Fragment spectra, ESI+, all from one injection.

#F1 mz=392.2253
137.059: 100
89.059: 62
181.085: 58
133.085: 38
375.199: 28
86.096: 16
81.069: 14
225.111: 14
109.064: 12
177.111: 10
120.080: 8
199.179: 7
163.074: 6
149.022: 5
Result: Ion formula C18H34NO8+; adduct and structure open. Estimated probability 1.00. Retention time: 287 s.
Fragment ions: 81.069 C6H9+; 89.059 C4H9O2+; 109.064 C7H9O+; 133.085 C6H13O3+; 137.059 C8H9O2+; 149.022 C8H5O3+; 163.074 C10H11O2+; 177.111 C8H17O4+; 181.085 C10H13O3+; 375.199 C18H31O8+ (NH3 lost)

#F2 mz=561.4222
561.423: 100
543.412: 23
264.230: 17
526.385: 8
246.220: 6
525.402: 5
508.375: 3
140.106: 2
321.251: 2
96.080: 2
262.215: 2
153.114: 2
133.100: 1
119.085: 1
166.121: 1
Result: Ion formula C33H57N2O5+; adduct and structure open. Estimated probability 1.00. Retention time: 289 s.
Fragment ions: 96.080 C6H10N+; 119.085 C9H11+; 133.100 C10H13+; 140.106 C8H14NO+; 166.121 C10H16NO+; 246.220 C17H28N+; 262.215 C17H28NO+; 264.230 C17H30NO+; 321.251 C19H33N2O2+; 508.375 C33H50NO3+ (2 H2O + NH3 lost); 525.402 C33H53N2O3+ (2 H2O lost); 526.385 C33H52NO4+ (H2O + NH3 lost); 543.412 C33H55N2O4+ (H2O lost); 561.423 precursor

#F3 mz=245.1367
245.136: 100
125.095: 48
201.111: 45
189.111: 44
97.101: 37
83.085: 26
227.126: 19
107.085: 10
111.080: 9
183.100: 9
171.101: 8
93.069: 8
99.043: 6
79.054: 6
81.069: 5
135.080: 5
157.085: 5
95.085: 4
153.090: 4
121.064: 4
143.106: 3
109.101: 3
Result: Ion formula C12H21O5+; adduct and structure open. Estimated probability 0.99. Retention time: 290 s.
Fragment ions: 79.054 C6H7+; 81.069 C6H9+; 83.085 C6H11+; 93.069 C7H9+; 95.085 C7H11+; 97.101 C7H13+; 99.043 C5H7O2+; 107.085 C8H11+; 109.101 C8H13+; 111.080 C7H11O+; 121.064 C8H9O+; 125.095 C8H13O+; 135.080 C9H11O+; 143.106 C8H15O2+; 153.090 C9H13O2+ (C3H8O3 lost); 157.085 C8H13O3+ (C4H8O2 lost); 171.101 C9H15O3+ (C3H6O2 lost); 183.100 C10H15O3+ (C2H6O2 lost); 189.111 C9H17O4+ (C3H4O lost); 201.111 C10H17O4+ (C2H4O lost); 227.126 C12H19O4+ (H2O lost); 245.136 precursor

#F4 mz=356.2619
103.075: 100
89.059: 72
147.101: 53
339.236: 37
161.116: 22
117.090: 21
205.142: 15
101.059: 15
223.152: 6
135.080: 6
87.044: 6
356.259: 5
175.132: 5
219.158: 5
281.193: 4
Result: Ion C16H38NO7+, likely [M+NH4]+ of C16H34O7; structure open. Estimated probability 0.98. Retention time: 290 s.
Fragment ions: 87.044 C4H7O2+; 89.059 C4H9O2+; 101.059 C5H9O2+; 103.075 C5H11O2+; 117.090 C6H13O2+; 135.080 C9H11O+; 147.101 C7H15O3+; 161.116 C8H17O3+; 175.132 C9H19O3+; 223.152 C10H23O5+; 339.236 C16H35O7+ (NH3 lost); 356.259 precursor
Chance of each structure for C16H34O7 [M+NH4]+: OCCCOCCCOCCCOCCCOCCOCCO (in silico), p=7%; CC(O)COC(C)COC(C)COC(C)COCCOCCO, p=4%; something else, p=89%

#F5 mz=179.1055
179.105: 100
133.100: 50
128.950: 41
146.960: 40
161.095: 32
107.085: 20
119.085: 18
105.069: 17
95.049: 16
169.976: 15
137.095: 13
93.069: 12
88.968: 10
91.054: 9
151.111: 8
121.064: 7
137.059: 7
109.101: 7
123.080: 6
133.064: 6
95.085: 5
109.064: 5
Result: Ion formula C11H15O2+; adduct and structure open. Estimated probability 1.00. Retention time: 292 s.
Fragment ions: 91.054 C7H7+ (C4H8O2 lost); 93.069 C7H9+ (C4H6O2 lost); 95.049 C6H7O+ (C5H8O lost); 95.085 C7H11+ (C4H4O2 lost); 105.069 C8H9+ (C3H6O2 lost); 107.085 C8H11+ (C3H4O2 lost); 109.064 C7H9O+ (C4H6O lost); 109.101 C8H13+ (C3H2O2 lost); 119.085 C9H11+ (C2H4O2 lost); 121.064 C8H9O+ (C3H6O lost); 123.080 C8H11O+ (C3H4O lost); 133.064 C9H9O+ (C2H6O lost); 133.100 C10H13+ (CH2O2 lost); 137.059 C8H9O2+ (C3H6 lost); 137.095 C9H13O+ (C2H2O lost); 151.111 C10H15O+ (CO lost); 161.095 C11H13O+ (H2O lost); 179.105 precursor

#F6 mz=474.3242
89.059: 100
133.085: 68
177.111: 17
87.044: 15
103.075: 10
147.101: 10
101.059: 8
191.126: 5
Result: Ion C21H48NO10+, likely [M+NH4]+ of C21H44O10; structure open. Estimated probability 0.97. Retention time: 293 s.
Fragment ions: 87.044 C4H7O2+; 89.059 C4H9O2+; 101.059 C5H9O2+; 103.075 C5H11O2+; 133.085 C6H13O3+; 147.101 C7H15O3+; 177.111 C8H17O4+; 191.126 C9H19O4+
Chance of each structure for C21H44O10 [M+NH4]+: CCOCCOCCOCCOCCOCCOCCOCCOCCOCCOC, p=12%; something else, p=88%

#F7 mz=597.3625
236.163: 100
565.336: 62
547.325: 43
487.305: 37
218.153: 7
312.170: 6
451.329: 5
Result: No annotation. Retention time: 294 s.

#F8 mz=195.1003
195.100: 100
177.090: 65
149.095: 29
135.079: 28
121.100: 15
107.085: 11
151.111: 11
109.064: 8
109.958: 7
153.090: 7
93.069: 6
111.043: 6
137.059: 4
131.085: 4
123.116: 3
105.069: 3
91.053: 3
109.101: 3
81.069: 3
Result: Ion C11H15O3+, likely [M+H]+ of C11H14O3; structure open. Estimated probability 0.93. Retention time: 298 s.
Fragment ions: 81.069 C6H9+; 91.053 C7H7+; 93.069 C7H9+; 105.069 C8H9+ (C3H6O3 lost); 107.085 C8H11+ (C3H4O3 lost); 109.064 C7H9O+ (C4H6O2 lost); 109.101 C8H13+ (C3H2O3 lost); 111.043 C6H7O2+ (C5H8O lost); 121.100 C9H13+ (C2H2O3 lost); 123.116 C9H15+ (C2O3 lost); 131.085 C10H11+ (CH2O2 + H2O lost); 135.079 C9H11O+ (C2H4O2 lost); 137.059 C8H9O2+ (C3H6O lost); 149.095 C10H13O+ (CH2O2 lost); 151.111 C10H15O+ (CO2 lost); 153.090 C9H13O2+ (C2H2O lost); 177.090 C11H13O2+ (H2O lost); 195.100 precursor
Chance of each structure for C11H14O3 [M+H]+: Dehydrololiolide, (R)-, CC1(C)CC(=O)CC2(C)OC(=O)C=C12, p=27%; something else, p=73%

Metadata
Source given for the study: environmental samples
Instrument: Q Exactive
Study design: Non-targeted metabolomics of solid-phase extracted dissolved organic matter from seawater and sea spray aerosol produced in a marine aerosol reactor tank during induced phytoplankton blooms. Samples come from several bloom stages and blanks.
Preparation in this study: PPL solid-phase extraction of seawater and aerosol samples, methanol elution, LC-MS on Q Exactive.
Sample: time: bloom 3; extract: PPL solid-phase extraction, methanol elution
Study: IIN - MART2018 Sea Spray Aerosol
